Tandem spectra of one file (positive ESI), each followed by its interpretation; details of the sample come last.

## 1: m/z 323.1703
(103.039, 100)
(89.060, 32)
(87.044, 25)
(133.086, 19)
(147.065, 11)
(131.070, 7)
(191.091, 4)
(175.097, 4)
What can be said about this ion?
Fragments: 103.039 C4H7O3+, 89.060 C4H9O2+, 87.044 C4H7O2+. The ion is C14H27O8+. Estimated probability 1.00. RT 555 s.
Candidates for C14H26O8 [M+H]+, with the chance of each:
  1,4,7,10,13,16,19-heptaoxacyclohenicosan-2-one, O=C1COCCOCCOCCOCCOCCOCCO1 0.43
  other 0.57

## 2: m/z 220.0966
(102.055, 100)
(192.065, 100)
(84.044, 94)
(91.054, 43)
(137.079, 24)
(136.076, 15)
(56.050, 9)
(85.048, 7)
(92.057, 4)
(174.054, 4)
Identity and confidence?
Fragments: 192.065 C10H10NO3+, 102.055 C4H8NO2+, 84.044 C4H6NO+. The ion is C12H14NO3+. Estimated probability 0.96. RT 555 s.

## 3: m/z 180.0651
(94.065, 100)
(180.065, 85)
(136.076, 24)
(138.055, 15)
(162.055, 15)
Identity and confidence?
Fragment formulas: 162.055 C9H8NO2+, 138.055 C7H8NO2+, 136.076 C8H10NO+, 94.065 C6H8N+. Putatively 4-Acetamidobenzoic acid (C9H9NO3, [M+H]+): CC(=O)Nc1ccc(C(=O)O)cc1. Belongs to Benzenoids / Benzene and substituted derivatives. RT 556 s.

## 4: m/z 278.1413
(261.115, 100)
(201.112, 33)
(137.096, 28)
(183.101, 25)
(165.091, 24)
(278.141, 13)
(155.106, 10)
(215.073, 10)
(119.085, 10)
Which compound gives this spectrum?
Fragment formulas: 261.115 C12H21O4S+, 201.112 C10H17O4+, 183.101 C10H15O3+, 137.096 C9H13O+. The ion is C12H24NO4S+. Estimated probability 0.99. RT 563 s.

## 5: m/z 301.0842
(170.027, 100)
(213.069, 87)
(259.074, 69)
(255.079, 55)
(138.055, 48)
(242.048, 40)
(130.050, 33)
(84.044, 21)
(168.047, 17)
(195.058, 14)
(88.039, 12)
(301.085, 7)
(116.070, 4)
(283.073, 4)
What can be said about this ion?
Peaks explained: 259.074 C10H15N2O4S+, 255.079 C11H15N2O3S+, 242.048 C10H12NO4S+, 213.069 C9H13N2O2S+, 170.027 C7H8NO2S+, 138.055 C7H8NO2+. C12H17N2O5S+; most likely C12H16N2O5S as [M+H]+. No structure assigned. Likely class: Carboxylic acids and derivatives. Estimated probability 0.99. RT 565 s.

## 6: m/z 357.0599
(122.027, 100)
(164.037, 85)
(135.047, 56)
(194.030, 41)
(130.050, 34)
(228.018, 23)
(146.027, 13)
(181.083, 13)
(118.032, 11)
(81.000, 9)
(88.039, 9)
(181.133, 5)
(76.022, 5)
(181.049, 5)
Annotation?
Fragment formulas: 228.018 C6H14NO2S3+, 194.030 C6H12NO2S2+, 164.037 C5H10NO3S+, 135.047 C5H11O2S+, 130.050 C5H8NO3+, 122.027 C3H8NO2S+. C11H21N2O5S3+; most likely C11H20N2O5S3 as [M+H]+. No structure assigned. Likely class: Carboxylic acids and derivatives. Estimated probability 0.96. RT 565 s.
Candidates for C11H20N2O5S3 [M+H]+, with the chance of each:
  CC(=O)NC(CSC(=S)NCCCCS(C)(=O)=O)C(=O)O (in silico) 0.16
  other 0.84

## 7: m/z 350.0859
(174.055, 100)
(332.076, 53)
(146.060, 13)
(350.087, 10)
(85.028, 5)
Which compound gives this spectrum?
Fragments: 332.076 C16H14NO7+, 174.055 C10H8NO2+, 146.060 C9H8NO+, 85.028 C4H5O2+. C16H16NO8+; most likely C16H15NO8 as [M+H]+. No structure assigned. Estimated probability 0.90. RT 566 s.

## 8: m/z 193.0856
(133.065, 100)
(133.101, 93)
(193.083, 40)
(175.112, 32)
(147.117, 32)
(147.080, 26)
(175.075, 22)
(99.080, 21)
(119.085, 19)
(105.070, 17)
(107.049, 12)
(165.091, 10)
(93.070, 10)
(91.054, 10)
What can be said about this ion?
Assigned ions: 147.080 C10H11O+, 133.065 C9H9O+. The ion is C11H13O3+. Estimated probability 0.99. RT 568 s.

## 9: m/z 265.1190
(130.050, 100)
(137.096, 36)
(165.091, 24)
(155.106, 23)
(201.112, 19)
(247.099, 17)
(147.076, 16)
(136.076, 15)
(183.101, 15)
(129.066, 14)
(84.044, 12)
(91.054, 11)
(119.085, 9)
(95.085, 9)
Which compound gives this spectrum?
Fragments: 137.096 C9H13O+, 130.050 C5H8NO3+. C13H17N2O4+ fits the precursor and fragments; [M+H]+ of C13H16N2O4. Structure not assigned. RT 574 s.

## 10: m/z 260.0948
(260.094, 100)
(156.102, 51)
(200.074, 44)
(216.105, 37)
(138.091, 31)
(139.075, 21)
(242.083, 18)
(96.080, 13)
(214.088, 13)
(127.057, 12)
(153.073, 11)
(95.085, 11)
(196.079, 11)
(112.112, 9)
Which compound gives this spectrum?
Fragment formulas: 216.105 C10H18NO2S+, 200.074 C9H14NO2S+, 156.102 C8H14NO2+, 138.091 C8H12NO+. The ion is C11H18NO4S+. Estimated probability 0.99. RT 574 s.

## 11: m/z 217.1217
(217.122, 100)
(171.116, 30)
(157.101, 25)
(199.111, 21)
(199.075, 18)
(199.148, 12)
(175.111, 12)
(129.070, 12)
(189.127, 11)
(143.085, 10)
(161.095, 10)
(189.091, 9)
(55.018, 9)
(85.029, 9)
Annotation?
Fragment formulas: 199.111 C14H15O+, 171.116 C13H15+, 157.101 C12H13+. The ion is C14H17O2+. Estimated probability 0.99. RT 577 s.

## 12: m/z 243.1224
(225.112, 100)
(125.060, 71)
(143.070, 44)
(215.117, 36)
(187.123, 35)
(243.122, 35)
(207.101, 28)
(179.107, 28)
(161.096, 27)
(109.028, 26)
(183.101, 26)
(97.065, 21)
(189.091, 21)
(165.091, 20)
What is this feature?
Peaks explained: 225.112 C12H17O4+, 207.101 C12H15O3+, 143.070 C7H11O3+, 125.060 C7H9O2+. The ion is C12H19O5+. Estimated probability 1.00. RT 579 s.

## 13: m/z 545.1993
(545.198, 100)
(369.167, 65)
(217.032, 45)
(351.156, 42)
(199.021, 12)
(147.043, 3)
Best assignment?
Assigned ions: 369.167 C20H26NaO5+, 351.156 C20H24NaO4+, 217.032 C6H10NaO7+, 199.021 C6H8NaO6+, 147.043 C9H7O2+. C26H34NaO11+; most likely C26H34O11 as [M+Na]+. No structure assigned. Estimated probability 0.99. RT 580 s.

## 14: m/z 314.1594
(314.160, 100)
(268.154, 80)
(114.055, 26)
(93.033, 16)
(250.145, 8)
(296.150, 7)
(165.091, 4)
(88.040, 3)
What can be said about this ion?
Fragments: 268.154 C14H22NO4+, 165.091 C10H13O2+, 114.055 C5H8NO2+, 93.033 C6H5O+, 88.040 C3H6NO2+. C15H24NO6+; most likely C15H23NO6 as [M+H]+. No structure assigned. Likely class: Carboxylic acids and derivatives. Estimated probability 0.87. RT 580 s.
Candidates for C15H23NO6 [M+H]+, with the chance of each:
  CC(=CCCC(C)C(=O)O)C1CNC(C(=O)O)C1CC(=O)O 0.16
  other 0.84

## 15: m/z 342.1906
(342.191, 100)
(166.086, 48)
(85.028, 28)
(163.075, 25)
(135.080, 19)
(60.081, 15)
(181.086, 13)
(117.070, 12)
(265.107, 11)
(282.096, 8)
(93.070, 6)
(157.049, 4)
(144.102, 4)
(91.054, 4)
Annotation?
Main product ions: 166.086 C9H12NO2+, 85.028 C4H5O2+. Fragments are those of a acylcarnitine. Mass fits CAR 10:3;O2, C17H27NO6, as [M+H]+. RT 581 s.

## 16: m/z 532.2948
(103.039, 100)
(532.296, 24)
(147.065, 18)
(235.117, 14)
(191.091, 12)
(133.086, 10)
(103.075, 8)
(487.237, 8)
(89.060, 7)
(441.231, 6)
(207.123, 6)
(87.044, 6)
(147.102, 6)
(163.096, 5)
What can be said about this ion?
Main product ions: 235.117 C10H19O6+, 147.065 C6H11O4+, 103.039 C4H7O3+. C22H46NO13+; most likely C22H42O13 as [M+NH4]+. No structure assigned. Estimated probability 0.97. RT 582 s.
Candidates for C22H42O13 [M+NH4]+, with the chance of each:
  COC(=O)CCOCCOCCOCCOCCOCCOCCOCCOCCOCC(=O)O 0.21
  O=CCOCCOCCOCCOCCOCCOCCOCCOCCOCCOCC(=O)O 0.18
  COC(=O)COCCOCCOCCOCCOCCOCCOCCOCCOCC(=O)OC 0.06
  CC(=O)OCCOCCOCCOCCOCCOCCOCCOCCOCCOCC(=O)O 0.06
  other 0.49

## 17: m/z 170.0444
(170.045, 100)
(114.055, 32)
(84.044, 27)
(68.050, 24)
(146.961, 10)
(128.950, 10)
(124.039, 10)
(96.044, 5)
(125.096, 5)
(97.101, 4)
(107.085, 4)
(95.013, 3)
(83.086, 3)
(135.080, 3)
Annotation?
Peaks explained: 124.039 C6H6NO2+, 114.055 C5H8NO2+, 96.044 C5H6NO+, 95.013 C5H3O2+, 84.044 C4H6NO+, 68.050 C4H6N+. The ion is C7H8NO4+. Estimated probability 0.98. RT 582 s.

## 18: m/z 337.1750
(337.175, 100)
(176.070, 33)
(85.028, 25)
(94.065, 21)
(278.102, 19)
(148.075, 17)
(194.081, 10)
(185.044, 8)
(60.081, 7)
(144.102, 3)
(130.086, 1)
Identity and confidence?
C17H25N2O5+; most likely C17H24N2O5 as [M+H]+. No structure assigned. Estimated probability 0.90. RT 584 s.
Candidates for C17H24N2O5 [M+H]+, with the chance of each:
  C[N+](C)(C)CC(CC(=O)[O-])OC(=O)CCC(=O)Nc1ccccc1 (in silico) 0.22
  other 0.78

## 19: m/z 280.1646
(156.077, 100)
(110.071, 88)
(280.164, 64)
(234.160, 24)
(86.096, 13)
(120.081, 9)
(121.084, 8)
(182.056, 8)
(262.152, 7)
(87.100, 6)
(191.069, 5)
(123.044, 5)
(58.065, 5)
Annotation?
Main product ions: 156.077 C6H10N3O2+, 110.071 C5H8N3+. Tentative: FA 8:1 amide of histidine (C14H21N3O3, [M+H]+). Belongs to N-acyl amide. RT 586 s.

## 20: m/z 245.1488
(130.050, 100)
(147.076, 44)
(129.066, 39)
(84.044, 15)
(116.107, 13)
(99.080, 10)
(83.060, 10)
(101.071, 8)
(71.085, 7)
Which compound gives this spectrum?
Assigned ions: 147.076 C5H11N2O3+, 130.050 C5H8NO3+, 129.066 C5H9N2O2+, 84.044 C4H6NO+. Level 2: C11H20N2O4 | [M+H]+ | CCCCCC(=O)NC(CCC(N)=O)C(=O)O. RT 586 s.

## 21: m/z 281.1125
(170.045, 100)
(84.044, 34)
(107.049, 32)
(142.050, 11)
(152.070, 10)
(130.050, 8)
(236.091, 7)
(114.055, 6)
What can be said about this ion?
Assigned ions: 170.045 C7H8NO4+, 142.050 C6H8NO3+, 107.049 C7H7O+, 84.044 C4H6NO+. C13H17N2O5+; most likely C13H16N2O5 as [M+H]+. No structure assigned. Likely class: Carboxylic acids and derivatives. Estimated probability 0.97. RT 587 s.
Candidates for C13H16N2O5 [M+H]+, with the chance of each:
  5-amino-5-oxo-2-[(2-phenoxyacetyl)amino]pentanoic acid, NC(=O)CCC(NC(=O)COc1ccccc1)C(=O)O (in silico) 0.22
  other 0.78

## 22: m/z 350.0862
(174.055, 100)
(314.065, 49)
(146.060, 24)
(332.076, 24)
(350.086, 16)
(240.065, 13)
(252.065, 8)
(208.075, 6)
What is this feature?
Peaks explained: 332.076 C16H14NO7+, 314.065 C16H12NO6+, 252.065 C15H10NO3+, 240.065 C14H10NO3+, 174.055 C10H8NO2+, 146.060 C9H8NO+. C16H16NO8+; most likely C16H15NO8 as [M+H]+. No structure assigned. Estimated probability 0.99. RT 590 s.

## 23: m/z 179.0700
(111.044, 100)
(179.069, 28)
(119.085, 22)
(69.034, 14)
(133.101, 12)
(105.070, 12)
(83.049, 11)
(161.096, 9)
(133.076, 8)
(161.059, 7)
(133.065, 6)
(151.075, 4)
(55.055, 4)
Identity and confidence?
Peaks explained: 161.059 C10H9O2+, 133.065 C9H9O+, 111.044 C6H7O2+, 105.070 C8H9+, 83.049 C5H7O+, 69.034 C4H5O+. The ion is C10H11O3+. Estimated probability 0.99. RT 591 s.

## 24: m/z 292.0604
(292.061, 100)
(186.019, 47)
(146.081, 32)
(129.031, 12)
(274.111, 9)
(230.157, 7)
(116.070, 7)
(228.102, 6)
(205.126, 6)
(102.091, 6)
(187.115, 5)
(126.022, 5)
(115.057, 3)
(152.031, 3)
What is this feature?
Main product ions: 186.019 C5H9NNaO3S+, 146.081 C6H12NO3+, 129.031 C7H6NaO+. C12H15NNaO4S+; most likely C12H15NO4S as [M+Na]+. No structure assigned. Estimated probability 0.98. RT 594 s.
Candidates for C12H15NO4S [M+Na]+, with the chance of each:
  CC(=O)NC(CSCc1ccc(O)cc1)C(=O)O 0.20
  CC(=O)NC(CSCc1ccccc1O)C(=O)O (in silico) 0.09
  other 0.71

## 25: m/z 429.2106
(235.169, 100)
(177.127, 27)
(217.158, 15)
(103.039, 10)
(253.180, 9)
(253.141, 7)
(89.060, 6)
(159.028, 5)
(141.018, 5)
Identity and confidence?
Peaks explained: 235.169 C15H23O2+, 217.158 C15H21O+, 177.127 C12H17O+, 103.039 C4H7O3+. Best ion formula, uncertain: C21H33O9+. Estimated probability 0.50. RT 596 s.

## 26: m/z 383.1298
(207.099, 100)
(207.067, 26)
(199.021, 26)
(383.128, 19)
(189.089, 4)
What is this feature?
Assigned ions: 207.099 C10H16NaO3+, 199.021 C6H8NaO6+, 189.089 C10H14NaO2+. C16H24NaO9+; most likely C16H24O9 as [M+Na]+. No structure assigned. Estimated probability 0.98. RT 598 s.

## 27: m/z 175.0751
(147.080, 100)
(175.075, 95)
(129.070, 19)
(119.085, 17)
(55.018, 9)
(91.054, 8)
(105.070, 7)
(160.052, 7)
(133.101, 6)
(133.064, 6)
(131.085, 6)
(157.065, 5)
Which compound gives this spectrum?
Assigned ions: 147.080 C10H11O+, 129.070 C10H9+, 119.085 C9H11+, 55.018 C3H3O+. The ion is C11H11O2+. Estimated probability 1.00. RT 598 s.

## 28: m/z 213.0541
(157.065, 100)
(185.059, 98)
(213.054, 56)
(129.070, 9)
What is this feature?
Assigned ions: 185.059 C12H9O2+, 157.065 C11H9O+, 129.070 C10H9+. The ion is C13H9O3+. Estimated probability 1.00. RT 599 s.

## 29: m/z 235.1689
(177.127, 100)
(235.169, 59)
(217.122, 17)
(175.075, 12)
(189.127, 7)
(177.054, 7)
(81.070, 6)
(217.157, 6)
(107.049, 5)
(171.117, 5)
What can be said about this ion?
Peaks explained: 189.127 C13H17O+, 177.127 C12H17O+. The ion is C15H23O2+. Estimated probability 1.00. RT 599 s.

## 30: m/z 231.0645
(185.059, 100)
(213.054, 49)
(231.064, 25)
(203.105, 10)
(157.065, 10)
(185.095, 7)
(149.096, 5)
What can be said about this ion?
Fragments: 213.054 C13H9O3+, 185.059 C12H9O2+. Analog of 8,9-epoxy-14-oxo-germacra-1,10E,4,5Z,7,11-trienolide (C=C1C(=O)OC2C=C(C)CCC=C(C=O)C3OC3C12); mass difference -30.0470, -C2H6. 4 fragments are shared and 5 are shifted. Formula C13H10O4, [M+H]+. The link is tentative. RT 601 s.

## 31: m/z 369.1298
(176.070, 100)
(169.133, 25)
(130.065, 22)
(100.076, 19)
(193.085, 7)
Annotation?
Fragments: 176.070 C10H10NO2+, 169.133 C9H17N2O+, 130.065 C9H8N+, 100.076 C5H10NO+. C16H21N2O8+; most likely C16H17NO8 as [M+NH4]+. No structure assigned. Estimated probability 0.99. RT 601 s.
Candidates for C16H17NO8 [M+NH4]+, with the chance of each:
  Indolylacetylglucuronide, O=C(Cc1c[nH]c2ccccc12)OC1OC(C(=O)O)C(O)C(O)C1O 0.18
  O=C(O)Cc1cn(C2OC(C(=O)O)C(O)C(O)C2O)c2ccccc12 (in silico) 0.04
  other 0.78

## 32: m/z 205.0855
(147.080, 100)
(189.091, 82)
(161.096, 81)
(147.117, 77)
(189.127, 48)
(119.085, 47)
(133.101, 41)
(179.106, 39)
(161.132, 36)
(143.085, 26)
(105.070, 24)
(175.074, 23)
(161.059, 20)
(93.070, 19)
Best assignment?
Fragments: 161.096 C11H13O+, 147.080 C10H11O+, 119.085 C9H11+. The ion is C12H13O3+. Estimated probability 0.99. RT 602 s.
Candidates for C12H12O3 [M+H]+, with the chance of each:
  2,2-Dimethyl-2H-chromene-6-carboxylic acid, CC1(C)C=Cc2cc(C(=O)O)ccc2O1 0.17
  other 0.83

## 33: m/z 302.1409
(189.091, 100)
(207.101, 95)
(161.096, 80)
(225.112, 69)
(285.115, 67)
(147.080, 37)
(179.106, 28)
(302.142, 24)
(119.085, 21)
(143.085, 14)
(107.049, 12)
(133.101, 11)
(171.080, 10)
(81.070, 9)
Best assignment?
Main product ions: 207.101 C12H15O3+, 189.091 C12H13O2+, 161.096 C11H13O+. C14H24NO4S+; most likely C14H20O4S as [M+NH4]+. No structure assigned. Estimated probability 0.91. RT 602 s.

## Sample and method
Organism or sample type: Homo sapiens
Sample metadata: method: LC-MS/MS positive, data-dependent MS2 setting IE2; treatment: nonsmokers; material: urine
Project: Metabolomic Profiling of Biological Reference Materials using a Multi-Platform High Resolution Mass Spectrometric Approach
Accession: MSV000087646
